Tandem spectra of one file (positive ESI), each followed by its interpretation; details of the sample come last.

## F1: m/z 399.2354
58.948 2
60.056 8
66.096 2
69.920 2
70.065 27 C4H8N+
84.045 5 C4H6NO+
86.097 20 C5H12N+
87.093 2
112.087 11 C5H10N3+
115.087 11 C5H11N2O+
116.071 26 C5H10NO2+
129.066 16 C5H9N2O2+
130.069 2
146.053 3
158.093 50 C6H12N3O2+
159.096 3
169.134 3 C9H17N2O+
175.119 25 C6H15N4O2+
176.122 3
197.128 37 C10H17N2O2+
256.125 3
339.226 3
368.842 3
378.257 3
382.209 3 C17H28N5O5+ loss of NH3
399.235 100 C17H31N6O5+ precursor
What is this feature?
Ion C17H31N6O5+, likely [M+H]+ of C17H30N6O5; structure open. Class: Polypeptides. (p = 0.96). Observed at 42 s.
Candidates for C17H30N6O5 [M+H]+, with the chance of each: CC(C)CC(NC(=O)C1CCC(=O)N1)C(=O)NC(CCCN=C(N)N)C(=O)O 0.45 | Pyroglutamylisoleucylarginine, CCC(C)C(NC(=O)C1CCC(=O)N1)C(=O)NC(CCCN=C(N)N)C(=O)O 0.12 | none of these 0.43

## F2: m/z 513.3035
70.066 86 C4H8N+
72.081 25 C4H10N+
84.045 4 C4H6NO+
86.097 5 C5H12N+
101.071 6 C4H9N2O+
130.050 22 C5H8NO3+
143.118 13 C7H15N2O+
147.077 96 C5H11N2O3+
148.080 4
169.134 100 C9H17N2O+
170.137 8
171.113 6 C8H15N2O2+
197.129 58 C10H17N2O2+
198.132 5
200.103 14 C8H14N3O3+
201.087 11 C8H13N2O4+
218.114 8 C8H16N3O4+
228.135 4 C10H18N3O3+
229.155 4
231.134 4
246.145 15 C10H20N3O4+
267.135 4
268.166 5 C13H22N3O3+
325.187 5 C15H25N4O4+
343.198 79 C15H27N4O5+
344.201 15
414.235 5 C18H32N5O6+ loss of C5H9NO
513.303 5 C23H41N6O7+ precursor
What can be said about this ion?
Ion C23H41N6O7+, likely [M+H]+ of C23H40N6O7; structure open. Class: Polypeptides. (p = 0.95). Observed at 44 s.
Candidates for C23H40N6O7 [M+H]+, with the chance of each: CC(NC(=O)C(CCC(N)=O)NC(=O)C(NC(=O)C1CCCN1C(=O)C(N)C(C)C)C(C)C)C(=O)O (in silico) 0.18 | none of these 0.82

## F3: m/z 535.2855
70.065 16 C4H8N+
81.005 6
113.027 5
124.951 6
135.870 5
138.053 13 C5H9NNaO2+
211.105 24 C8H16N2NaO3+
291.066 6
308.158 100 C13H23N3NaO4+
308.354 6
361.221 43 C17H30N4NaO3+
362.225 9
389.215 8 C15H29N6O6+
392.756 7
407.227 18 C18H32N4NaO5+
468.485 7
535.285 51 C23H40N6NaO7+ precursor
Identity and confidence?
Ion C23H40N6NaO7+, likely [M+Na]+ of C23H40N6O7; structure open. Class: Polypeptides. This ion alone may not settle the call. (p = 0.92). Observed at 47 s.

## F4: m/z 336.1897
90.983 2
129.055 2 C6H9O3+
138.053 33 C5H9NNaO2+
140.068 5 C5H11NNaO2+
141.943 2
144.907 2
150.053 3 C6H9NNaO2+
166.005 2
170.166 2
187.811 3
239.137 38 C10H20N2NaO3+ loss of C5H7NO
240.140 7
285.784 2
336.190 100 C15H27N3NaO4+ precursor
Annotation?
Ion C15H27N3NaO4+, likely [M+Na]+ of C15H27N3O4; structure open. (p = 0.95). Observed at 49 s.
Candidates for C15H27N3O4 [M+Na]+, with the chance of each: Val-Val-Pro, CC(C)C(N)C(=O)NC(C(=O)N1CCCC1C(=O)O)C(C)C 0.44 | none of these 0.56

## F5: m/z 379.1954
50.071 3
70.065 9 C4H8N+
70.068 3
72.081 7 C4H10N+
84.987 3
86.097 4 C5H12N+
138.053 4 C5H9NNaO2+
151.048 6 C5H8N2NaO2+
152.032 7 C5H7NNaO3+
152.047 4
169.058 14 C5H10N2NaO3+
179.043 19 C6H8N2NaO3+
247.105 8 C11H16N2NaO3+
264.132 10 C11H19N3NaO3+
282.143 73 C11H21N3NaO4+ loss of C5H7NO
283.146 16
360.271 4
379.196 100 C16H28N4NaO5+ precursor
Which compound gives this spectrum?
Ion C16H28N4NaO5+, likely [M+Na]+ of C16H28N4O5; structure open. Class: Carboxylic acids and derivatives. (p = 0.96). Observed at 49 s.
Candidates for C16H28N4O5 [M+Na]+, with the chance of each: Ile-Gln-Pro, CCC(C)C(N)C(=O)NC(CCC(N)=O)C(=O)N1CCCC1C(=O)O 0.13 | none of these 0.87

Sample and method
Source: Homo sapiens
MS platform: Q Exactive
This injection: material: human milk
Repository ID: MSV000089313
